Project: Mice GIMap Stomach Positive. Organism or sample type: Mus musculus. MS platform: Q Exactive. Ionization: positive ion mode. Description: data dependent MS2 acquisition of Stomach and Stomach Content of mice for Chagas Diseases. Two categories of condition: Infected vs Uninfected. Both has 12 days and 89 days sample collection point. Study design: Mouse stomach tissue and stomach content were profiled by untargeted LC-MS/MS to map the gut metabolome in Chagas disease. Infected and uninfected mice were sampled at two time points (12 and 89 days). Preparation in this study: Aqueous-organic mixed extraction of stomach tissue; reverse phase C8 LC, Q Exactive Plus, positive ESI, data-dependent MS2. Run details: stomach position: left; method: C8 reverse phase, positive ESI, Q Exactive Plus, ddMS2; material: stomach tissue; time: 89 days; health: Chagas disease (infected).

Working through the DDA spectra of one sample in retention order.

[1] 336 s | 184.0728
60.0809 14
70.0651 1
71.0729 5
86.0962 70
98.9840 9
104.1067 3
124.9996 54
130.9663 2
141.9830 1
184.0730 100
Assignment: Ion formula C5H15NO4P+; adduct and structure open. May be an in-source fragment. Confidence 1.00.
Fragment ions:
  60.0809 C3H10N+
  86.0962 C5H12N+ loss of H3PO4
  98.9840 H4O4P+ loss of C5H11N
  124.9996 C2H6O4P+ loss of C3H9N
  184.0730 C5H15NO4P+ (precursor)

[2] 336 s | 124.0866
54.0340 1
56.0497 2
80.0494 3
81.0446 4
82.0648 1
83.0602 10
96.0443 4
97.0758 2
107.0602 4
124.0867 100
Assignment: Ion formula C6H10N3+; adduct and structure open. Confidence 1.00.
Fragment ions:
  54.0340 C3H4N+ loss of C3H6N2
  56.0497 C3H6N+ loss of C3H4N2
  80.0494 C5H6N+ loss of CH4N2
  81.0446 C4H5N2+ loss of C2H5N
  82.0648 C5H8N+ loss of CH2N2
  83.0602 C4H7N2+ loss of C2H3N
  97.0758 C5H9N2+ loss of HCN
  107.0602 C6H7N2+ loss of NH3
  124.0867 C6H10N3+ (precursor)

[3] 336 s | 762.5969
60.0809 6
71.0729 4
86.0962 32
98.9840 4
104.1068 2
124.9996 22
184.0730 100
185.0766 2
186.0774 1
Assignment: PC 34:0, C42H84NO8P, [M+H]+; phosphatidylcholine by its class-specific fragments.
Fragment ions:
  60.0809 C3H10N+
  86.0962 C5H12N+
  124.9996 C2H6O4P+
  184.0730 C5H15NO4P+

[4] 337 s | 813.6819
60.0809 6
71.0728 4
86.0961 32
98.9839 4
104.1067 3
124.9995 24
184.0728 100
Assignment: sphingomyelin; SM 42:2;O2; C47H93N2O6P; [M+H]+.
Fragment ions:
  60.0809 C3H10N+
  86.0961 C5H12N+
  98.9839 H4O4P+
  124.9995 C2H6O4P+
  184.0728 C5H15NO4P+

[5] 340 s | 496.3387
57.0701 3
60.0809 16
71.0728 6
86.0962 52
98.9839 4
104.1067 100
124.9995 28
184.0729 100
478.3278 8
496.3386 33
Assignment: lysophosphatidylcholine; LPC 16:0; C24H50NO7P; [M+H]+.
Fragment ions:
  60.0809 C3H10N+
  86.0962 C5H12N+
  104.1067 C5H14NO+
  124.9995 C2H6O4P+
  184.0729 C5H15NO4P+
  478.3278 C24H49NO6P+ loss of H2O
  496.3386 C24H51NO7P+ (precursor)

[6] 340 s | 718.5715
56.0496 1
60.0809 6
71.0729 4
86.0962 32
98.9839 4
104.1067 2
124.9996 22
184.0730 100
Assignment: Level 3: PC O-32:1 | C40H80NO7P | [M+H]+.
Fragment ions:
  60.0809 C3H10N+
  86.0962 C5H12N+
  124.9996 C2H6O4P+
  184.0730 C5H15NO4P+

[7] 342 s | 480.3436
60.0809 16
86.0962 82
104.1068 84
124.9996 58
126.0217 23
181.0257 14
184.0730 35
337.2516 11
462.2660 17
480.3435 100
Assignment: Ion C24H51NO6P+, likely [M+H]+ of C24H50NO6P; structure open. Class: Glycerophospholipids. Confidence 0.91.
Fragment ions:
  60.0809 C3H10N+
  86.0962 C5H12N+
  104.1068 C5H14NO+
  124.9996 C2H6O4P+
  181.0257 C5H10O5P+
  184.0730 C5H15NO4P+
  480.3435 C24H51NO6P+ (precursor)

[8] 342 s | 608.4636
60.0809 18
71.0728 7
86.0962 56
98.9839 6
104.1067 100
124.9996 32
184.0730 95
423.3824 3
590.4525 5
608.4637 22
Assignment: LPC 24:0, C32H66NO7P, [M+H]+; lysophosphatidylcholine by its class-specific fragments.
Fragment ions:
  60.0809 C3H10N+
  86.0962 C5H12N+
  98.9839 H4O4P+
  104.1067 C5H14NO+
  124.9996 C2H6O4P+
  184.0730 C5H15NO4P+
  590.4525 C32H65NO6P+ loss of H2O
  608.4637 C32H67NO7P+ (precursor)

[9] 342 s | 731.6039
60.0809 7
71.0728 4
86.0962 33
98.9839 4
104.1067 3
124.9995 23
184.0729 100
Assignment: Lipid: SM 36:1;O2 (C41H83N2O6P, [M+H]+).
Fragment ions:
  60.0809 C3H10N+
  86.0962 C5H12N+
  124.9995 C2H6O4P+
  184.0729 C5H15NO4P+

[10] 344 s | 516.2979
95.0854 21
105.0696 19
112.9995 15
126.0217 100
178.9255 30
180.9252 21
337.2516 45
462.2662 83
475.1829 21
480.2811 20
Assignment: Tentative: Taurocholic acid (C26H45NO7S, [M+H]+), C12CC(O)CCC1(C)C1CC(O)C3(C)C(C(C)CCC(=O)NCCS(=O)(=O)O)CCC3C1C(O)C2, or a close isomer. (Lipids and lipid-like molecules / Steroids and steroid derivatives).
Fragment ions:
  95.0854 C7H11+
  105.0696 C8H9+
  126.0217 C2H8NO3S+
  337.2516 C24H33O+
  462.2662 C26H40NO4S+ loss of 3 H2O

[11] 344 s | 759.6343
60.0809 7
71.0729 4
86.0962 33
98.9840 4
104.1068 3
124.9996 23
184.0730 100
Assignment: Level 3: SM 38:1;O2 | C43H87N2O6P | [M+H]+.
Fragment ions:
  60.0809 C3H10N+
  86.0962 C5H12N+
  98.9840 H4O4P+
  124.9996 C2H6O4P+
  184.0730 C5H15NO4P+

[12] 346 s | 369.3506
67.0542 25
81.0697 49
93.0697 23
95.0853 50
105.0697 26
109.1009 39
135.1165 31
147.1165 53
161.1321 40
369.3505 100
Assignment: Ion formula C27H45+; adduct and structure open. Class: Steroids and steroid derivatives. Confidence 1.00.
Fragment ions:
  67.0542 C5H7+
  81.0697 C6H9+
  93.0697 C7H9+
  95.0853 C7H11+
  105.0697 C8H9+
  109.1009 C8H13+
  135.1165 C10H15+
  147.1165 C11H15+
  161.1321 C12H17+
  369.3505 C27H45+ (precursor)

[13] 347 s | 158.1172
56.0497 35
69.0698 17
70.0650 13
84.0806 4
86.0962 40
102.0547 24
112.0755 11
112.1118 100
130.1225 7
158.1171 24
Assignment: Ion C8H16NO2+, likely [M+H]+ of C8H15NO2; structure open. Class: Carboxylic acids and derivatives. Confidence 0.87.
Fragment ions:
  56.0497 C3H6N+
  69.0698 C5H9+ loss of C3H7NO2
  70.0650 C4H8N+ loss of C4H8O2
  84.0806 C5H10N+ loss of C3H6O2
  86.0962 C5H12N+ loss of C3H4O2
  102.0547 C4H8NO2+ loss of C4H8
  112.0755 C6H10NO+ loss of C2H6O
  112.1118 C7H14N+ loss of CH2O2
  130.1225 C7H16NO+ loss of CO
  158.1171 C8H16NO2+ (precursor)
Structure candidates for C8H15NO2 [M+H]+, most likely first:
  2-(ethenylamino)-4-methylpentanoic acid, C=CNC(CC(C)C)C(=O)O: 13%
  2-methyl-4-(2-methylpropyl)-1,3-oxazolidin-5-one, CC(C)CC1NC(C)OC1=O: 4%
  none of these: 83%

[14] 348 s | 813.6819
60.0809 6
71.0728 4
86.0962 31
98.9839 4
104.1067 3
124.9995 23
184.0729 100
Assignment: SM 42:2;O2, C47H93N2O6P, [M+H]+; sphingomyelin by its class-specific fragments.
Fragment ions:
  60.0809 C3H10N+
  86.0962 C5H12N+
  124.9995 C2H6O4P+
  184.0729 C5H15NO4P+

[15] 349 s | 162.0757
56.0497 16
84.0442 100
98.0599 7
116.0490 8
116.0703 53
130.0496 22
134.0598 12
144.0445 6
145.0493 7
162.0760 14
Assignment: C6H11NO4, [M+H]+: Glutamic acid gamma methyl ester or an isomer (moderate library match). O=C(O)C(N)CCC(=O)OC.
Fragment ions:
  56.0497 C3H6N+
  84.0442 C4H6NO+ loss of C2H6O3
  98.0599 C5H8NO+ loss of CH2O2 + H2O
  116.0703 C5H10NO2+ loss of CH2O2
  130.0496 C5H8NO3+ loss of CH4O
  145.0493 C6H9O4+ loss of NH3
  162.0760 C6H12NO4+ (precursor)

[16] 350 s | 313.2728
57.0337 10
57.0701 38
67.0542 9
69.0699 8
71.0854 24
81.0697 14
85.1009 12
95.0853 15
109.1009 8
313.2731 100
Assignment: Ion formula C19H37O3+; adduct and structure open. Class: Glycerolipids. May be an in-source fragment. Confidence 1.00.
Fragment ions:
  57.0337 C3H5O+
  57.0701 C4H9+
  67.0542 C5H7+
  69.0699 C5H9+
  71.0854 C5H11+
  81.0697 C6H9+
  85.1009 C6H13+
  95.0853 C7H11+
  109.1009 C8H13+
  313.2731 C19H37O3+ (precursor)

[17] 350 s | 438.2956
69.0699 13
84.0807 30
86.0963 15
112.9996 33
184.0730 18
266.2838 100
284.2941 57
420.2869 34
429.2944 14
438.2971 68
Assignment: C21H44NO6P, [M+H]+: LPE O-16:1 or an isomer (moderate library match). Compound class: ether lysophosphatidylethanolamine.
Fragment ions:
  84.0807 C5H10N+
  266.2838 C18H36N+
  284.2941 C18H38NO+
  420.2869 C21H43NO5P+ loss of H2O
  438.2971 C21H45NO6P+ (precursor)

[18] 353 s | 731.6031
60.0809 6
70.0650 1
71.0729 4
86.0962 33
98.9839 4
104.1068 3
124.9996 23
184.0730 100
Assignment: Lipid: SM 36:1;O2 (C41H83N2O6P, [M+H]+). Sum composition; the individual chains are not resolved.
Fragment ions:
  60.0809 C3H10N+
  86.0962 C5H12N+
  124.9996 C2H6O4P+
  184.0730 C5H15NO4P+

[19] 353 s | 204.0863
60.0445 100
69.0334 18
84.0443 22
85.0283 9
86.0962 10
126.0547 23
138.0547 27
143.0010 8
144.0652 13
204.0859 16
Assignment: Ion formula C8H14NO5+; adduct and structure open. Class: Organooxygen compounds. Confidence 1.00.
Fragment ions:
  60.0445 C2H6NO+
  69.0334 C4H5O+
  84.0443 C4H6NO+
  85.0283 C4H5O2+
  86.0962 C5H12N+
  126.0547 C6H8NO2+ loss of C2H6O3
  138.0547 C7H8NO2+ loss of CH6O3
  144.0652 C6H10NO3+ loss of C2H4O2
  204.0859 C8H14NO5+ (precursor)

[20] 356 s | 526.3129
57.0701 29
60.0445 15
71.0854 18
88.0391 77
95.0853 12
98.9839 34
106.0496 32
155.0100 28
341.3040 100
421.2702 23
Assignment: Lipid LPS 18:0 (C24H48NO9P, [M+H]+); chains and positions are not fixed. Confidence 0.95.
Fragment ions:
  57.0701 C4H9+
  60.0445 C2H6NO+
  71.0854 C5H11+
  88.0391 C3H6NO2+
  95.0853 C7H11+
  98.9839 H4O4P+
  106.0496 C3H8NO3+
  155.0100 C3H8O5P+
  341.3040 C21H41O3+
  421.2702 C21H42O6P+

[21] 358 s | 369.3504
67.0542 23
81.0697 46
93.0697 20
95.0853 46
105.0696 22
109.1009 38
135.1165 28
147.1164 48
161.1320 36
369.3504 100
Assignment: Ion formula C27H45+; adduct and structure open. Class: Steroids and steroid derivatives. Confidence 1.00.
Fragment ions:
  67.0542 C5H7+
  81.0697 C6H9+
  93.0697 C7H9+
  95.0853 C7H11+
  105.0696 C8H9+
  109.1009 C8H13+
  135.1165 C10H15+
  147.1164 C11H15+
  161.1320 C12H17+
  369.3504 C27H45+ (precursor)

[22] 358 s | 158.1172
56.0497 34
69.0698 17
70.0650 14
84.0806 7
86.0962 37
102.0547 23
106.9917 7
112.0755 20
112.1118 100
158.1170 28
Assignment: Ion C8H16NO2+, likely [M+H]+ of C8H15NO2; structure open. Confidence 0.86.
Fragment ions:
  56.0497 C3H6N+
  69.0698 C5H9+ loss of C3H7NO2
  70.0650 C4H8N+ loss of C4H8O2
  84.0806 C5H10N+ loss of C3H6O2
  86.0962 C5H12N+ loss of C3H4O2
  102.0547 C4H8NO2+ loss of C4H8
  112.0755 C6H10NO+ loss of C2H6O
  112.1118 C7H14N+ loss of CH2O2
  158.1170 C8H16NO2+ (precursor)
Structure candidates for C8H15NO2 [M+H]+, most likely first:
  2-(ethenylamino)-4-methylpentanoic acid, C=CNC(CC(C)C)C(=O)O: 13%
  2-methyl-4-(2-methylpropyl)-1,3-oxazolidin-5-one, CC(C)CC1NC(C)OC1=O: 4%
  none of these: 83%

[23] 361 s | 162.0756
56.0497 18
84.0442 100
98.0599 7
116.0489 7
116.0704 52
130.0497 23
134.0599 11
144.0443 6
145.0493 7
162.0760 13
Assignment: Tentative: Glutamic acid gamma methyl ester (C6H11NO4, [M+H]+), O(C)C(=O)CCC(N)C(=O)O, or a close isomer.
Fragment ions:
  56.0497 C3H6N+
  84.0442 C4H6NO+ loss of C2H6O3
  98.0599 C5H8NO+ loss of CH2O2 + H2O
  116.0704 C5H10NO2+ loss of CH2O2
  130.0497 C5H8NO3+ loss of CH4O
  145.0493 C6H9O4+ loss of NH3
  162.0760 C6H12NO4+ (precursor)

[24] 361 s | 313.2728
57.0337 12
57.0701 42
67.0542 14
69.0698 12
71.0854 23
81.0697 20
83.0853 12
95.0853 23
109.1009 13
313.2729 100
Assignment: Ion formula C19H37O3+; adduct and structure open. Class: Glycerolipids. Confidence 1.00.
Fragment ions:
  57.0337 C3H5O+
  57.0701 C4H9+
  67.0542 C5H7+
  69.0698 C5H9+
  71.0854 C5H11+
  81.0697 C6H9+
  83.0853 C6H11+
  95.0853 C7H11+
  109.1009 C8H13+
  313.2729 C19H37O3+ (precursor)

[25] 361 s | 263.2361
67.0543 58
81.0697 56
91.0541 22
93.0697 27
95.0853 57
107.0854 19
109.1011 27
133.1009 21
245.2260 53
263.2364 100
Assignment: The ion is best explained as C18H31O+.
Fragment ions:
  67.0543 C5H7+
  81.0697 C6H9+
  91.0541 C7H7+
  93.0697 C7H9+
  95.0853 C7H11+
  107.0854 C8H11+
  109.1011 C8H13+
  133.1009 C10H13+
  245.2260 C18H29+ loss of H2O
  263.2364 C18H31O+ (precursor)

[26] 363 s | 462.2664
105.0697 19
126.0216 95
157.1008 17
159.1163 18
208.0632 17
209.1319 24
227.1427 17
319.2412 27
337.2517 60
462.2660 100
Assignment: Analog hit: Taurocholic acid | CC(CCC(=O)NCCS(=O)(=O)O)C1CCC2C3C(O)CC4CC(O)CCC4(C)C3CC(O)C12C | [M+H-2H2O]+ | delta -18.0106 | -H2O. Ion formula C26H40NO4S+. The link is tentative.
Fragment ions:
  105.0697 C8H9+
  126.0216 C2H8NO3S+
  157.1008 C12H13+
  159.1163 C12H15+
  208.0632 C7H14NO4S+
  209.1319 C16H17+
  319.2412 C24H31+
  337.2517 C24H33O+
  462.2660 C26H40NO4S+ (precursor)

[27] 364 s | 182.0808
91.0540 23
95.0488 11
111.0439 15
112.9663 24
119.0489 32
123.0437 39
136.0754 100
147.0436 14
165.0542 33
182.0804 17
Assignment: Ion formula C9H12NO3+; adduct and structure open. Class: Carboxylic acids and derivatives. Confidence 1.00.
Fragment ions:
  91.0540 C7H7+ loss of C2H5NO3
  95.0488 C6H7O+ loss of C3H5NO2
  111.0439 C6H7O2+ loss of C3H5NO
  119.0489 C8H7O+ loss of CH5NO2
  123.0437 C7H7O2+ loss of C2H5NO
  136.0754 C8H10NO+ loss of CH2O2
  147.0436 C9H7O2+ loss of H2O + NH3
  165.0542 C9H9O3+ loss of NH3
  182.0804 C9H12NO3+ (precursor)

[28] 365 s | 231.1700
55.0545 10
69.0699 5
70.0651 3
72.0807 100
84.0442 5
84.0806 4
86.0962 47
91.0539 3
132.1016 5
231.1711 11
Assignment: Ion C11H23N2O3+, likely [M+H]+ of C11H22N2O3; structure open. Class: Carboxylic acids and derivatives. Confidence 0.97.
Fragment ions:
  55.0545 C4H7+
  69.0699 C5H9+
  72.0807 C4H10N+
  84.0442 C4H6NO+
  86.0962 C5H12N+
  132.1016 C6H14NO2+ loss of C5H9NO
  231.1711 C11H23N2O3+ (precursor)

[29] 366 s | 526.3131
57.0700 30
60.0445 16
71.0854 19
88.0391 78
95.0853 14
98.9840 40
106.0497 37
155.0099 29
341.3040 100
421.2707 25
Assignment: Lipid LPS 18:0 (C24H48NO9P, [M+H]+); chains and positions are not fixed. Confidence 0.95.
Fragment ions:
  57.0700 C4H9+
  60.0445 C2H6NO+
  71.0854 C5H11+
  88.0391 C3H6NO2+
  95.0853 C7H11+
  98.9840 H4O4P+
  106.0497 C3H8NO3+
  155.0099 C3H8O5P+
  341.3040 C21H41O3+
  421.2707 C21H42O6P+

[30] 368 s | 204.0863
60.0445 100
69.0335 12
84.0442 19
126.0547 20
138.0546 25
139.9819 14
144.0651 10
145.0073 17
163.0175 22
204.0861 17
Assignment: Ion formula C8H14NO5+; adduct and structure open. Confidence 0.94.
Fragment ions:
  60.0445 C2H6NO+
  69.0335 C4H5O+
  84.0442 C4H6NO+
  126.0547 C6H8NO2+ loss of C2H6O3
  138.0546 C7H8NO2+ loss of CH6O3
  144.0651 C6H10NO3+ loss of C2H4O2
  204.0861 C8H14NO5+ (precursor)
Structure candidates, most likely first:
  N-Acetyl-glucopyranosylamine, CC(=O)NC1OC(CO)C(O)C(O)C1O as [M+H-H2O]+: 18%
  N-acetylglucosamine, CC(=O)NC1C(O)OC(CO)C(O)C1O as [M+H-H2O]+: 6%
  CC(=O)NC1C(O)C2COC(O2)C1O as [M+H]+: 6%
  none of these: 70%

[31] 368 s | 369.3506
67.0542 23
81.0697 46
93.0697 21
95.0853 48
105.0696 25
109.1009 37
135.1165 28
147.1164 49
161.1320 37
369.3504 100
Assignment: Ion formula C27H45+; adduct and structure open. Class: Steroids and steroid derivatives. Confidence 1.00.
Fragment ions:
  67.0542 C5H7+
  81.0697 C6H9+
  93.0697 C7H9+
  95.0853 C7H11+
  105.0696 C8H9+
  109.1009 C8H13+
  135.1165 C10H15+
  147.1164 C11H15+
  161.1320 C12H17+
  369.3504 C27H45+ (precursor)

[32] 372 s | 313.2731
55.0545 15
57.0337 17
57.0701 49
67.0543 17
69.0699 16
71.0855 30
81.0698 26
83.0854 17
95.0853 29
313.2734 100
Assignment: Ion formula C19H37O3+; adduct and structure open. Class: Glycerolipids. Confidence 1.00.
Fragment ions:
  55.0545 C4H7+
  57.0337 C3H5O+
  57.0701 C4H9+
  67.0543 C5H7+
  69.0699 C5H9+
  71.0855 C5H11+
  81.0698 C6H9+
  83.0854 C6H11+
  95.0853 C7H11+
  313.2734 C19H37O3+ (precursor)

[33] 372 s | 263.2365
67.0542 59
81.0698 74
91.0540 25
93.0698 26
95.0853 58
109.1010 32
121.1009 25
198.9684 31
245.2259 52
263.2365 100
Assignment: The ion is best explained as C18H31O+.
Fragment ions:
  67.0542 C5H7+
  81.0698 C6H9+
  91.0540 C7H7+
  93.0698 C7H9+
  95.0853 C7H11+
  109.1010 C8H13+
  121.1009 C9H13+
  245.2259 C18H29+ loss of H2O
  263.2365 C18H31O+ (precursor)

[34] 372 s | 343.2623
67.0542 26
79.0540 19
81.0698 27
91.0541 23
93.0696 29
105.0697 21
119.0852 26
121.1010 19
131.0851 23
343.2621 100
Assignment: The ion is best explained as C23H35O2+.
Fragment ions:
  67.0542 C5H7+
  79.0540 C6H7+
  81.0698 C6H9+
  91.0541 C7H7+
  93.0696 C7H9+
  105.0697 C8H9+
  119.0852 C9H11+
  121.1010 C9H13+
  131.0851 C10H11+
  343.2621 C23H35O2+ (precursor)

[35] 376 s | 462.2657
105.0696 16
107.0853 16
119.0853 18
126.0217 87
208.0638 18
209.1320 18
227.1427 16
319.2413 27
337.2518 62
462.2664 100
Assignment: Level 3: related to the [M+H-2H2O]+ ion of (((7a,12b)-7,12-dihydroxy-24-oxocholan-24-yl)amino)ethanesulfonic acid, CC(CCC(=O)NCCS(=O)(=O)O)C1CCC2C3C(O)CC4CCCCC4(C)C3CC(O)C12C, with -H2 (-2.0157 Da). That gives C26H40NO4S+. The formula is firmer than the structure.
Fragment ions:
  105.0696 C8H9+
  107.0853 C8H11+
  119.0853 C9H11+
  126.0217 C2H8NO3S+
  208.0638 C7H14NO4S+
  209.1320 C16H17+
  227.1427 C16H19O+
  319.2413 C24H31+
  337.2518 C24H33O+
  462.2664 C26H40NO4S+ (precursor)

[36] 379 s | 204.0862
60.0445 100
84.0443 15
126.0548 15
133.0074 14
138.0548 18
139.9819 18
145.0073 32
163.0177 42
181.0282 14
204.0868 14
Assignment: Ion formula C8H14NO5+; adduct and structure open. Confidence 0.94.
Fragment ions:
  60.0445 C2H6NO+
  84.0443 C4H6NO+
  126.0548 C6H8NO2+ loss of C2H6O3
  138.0548 C7H8NO2+ loss of CH6O3
  204.0868 C8H14NO5+ (precursor)
Structure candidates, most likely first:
  N-Acetyl-glucopyranosylamine, CC(=O)NC1OC(CO)C(O)C(O)C1O as [M+H-H2O]+: 18%
  N-acetylglucosamine, CC(=O)NC1C(O)OC(CO)C(O)C1O as [M+H-H2O]+: 6%
  CC(=O)NC1C(O)C2COC(O2)C1O as [M+H]+: 6%
  none of these: 70%

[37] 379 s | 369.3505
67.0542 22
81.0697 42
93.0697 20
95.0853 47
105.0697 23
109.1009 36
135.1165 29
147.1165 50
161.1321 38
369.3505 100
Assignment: Ion formula C27H45+; adduct and structure open. Class: Steroids and steroid derivatives. Confidence 1.00.
Fragment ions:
  67.0542 C5H7+
  81.0697 C6H9+
  93.0697 C7H9+
  95.0853 C7H11+
  105.0697 C8H9+
  109.1009 C8H13+
  135.1165 C10H15+
  147.1165 C11H15+
  161.1321 C12H17+
  369.3505 C27H45+ (precursor)

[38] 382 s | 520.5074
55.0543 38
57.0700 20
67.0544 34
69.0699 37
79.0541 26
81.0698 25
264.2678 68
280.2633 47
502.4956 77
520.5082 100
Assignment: Cer 18:1;O2/16:0, C34H67NO3, [M+H-H2O]+; ceramide by its class-specific fragments. Double-bond positions are not determined.
Fragment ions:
  55.0543 C4H7+
  57.0700 C4H9+
  67.0544 C5H7+
  69.0699 C5H9+
  79.0541 C6H7+
  81.0698 C6H9+
  264.2678 C18H34N+
  280.2633 C18H34NO+
  502.4956 C34H64NO+ loss of H2O
  520.5082 C34H66NO2+ (precursor)
